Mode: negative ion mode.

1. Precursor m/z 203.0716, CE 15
121.0658,14 C8H9O- (loss of C4H2O2)|156.9552,6|160.0529,39 C10H8O2-•|161.0608,11 C10H9O2- (loss of C2H2O)|184.9504,7|188.0480,30 C11H8O3-•|203.0713,1000 precursor
Interpretation: Ion C12H11O3-, likely [M-H]- of C12H12O3; structure open. (p = 0.95).

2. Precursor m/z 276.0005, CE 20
134.0367,25|196.0433,1000 C9H10NO2S- (loss of SO3)|197.0468,86|276.0004,366 precursor
Interpretation: Ion C9H10NO5S2-, likely [M-H]- of C9H11NO5S2; structure open. (p = 0.99).
Structure candidates for C9H11NO5S2 [M-H]-, most likely first: 3-(methylthio)acetaminophen sulfate, CSc1cc(NC(C)=O)ccc1OS(=O)(=O)O: 0.18; other: 0.82

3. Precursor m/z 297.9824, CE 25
114.0552,38|126.8802,21|178.0324,33|180.0118,108 C8H6NO2S-|195.0353,1000 C9H9NO2S-•|196.0385,61|219.0657,47|234.0202,37|236.9549,30|250.9866,80|297.9821,289 precursor
Interpretation: Composition C9H9NNaO5S2-; not identified further. This ion alone may not settle the call. (p = 0.91).

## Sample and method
Study organism: Homo sapiens
Title: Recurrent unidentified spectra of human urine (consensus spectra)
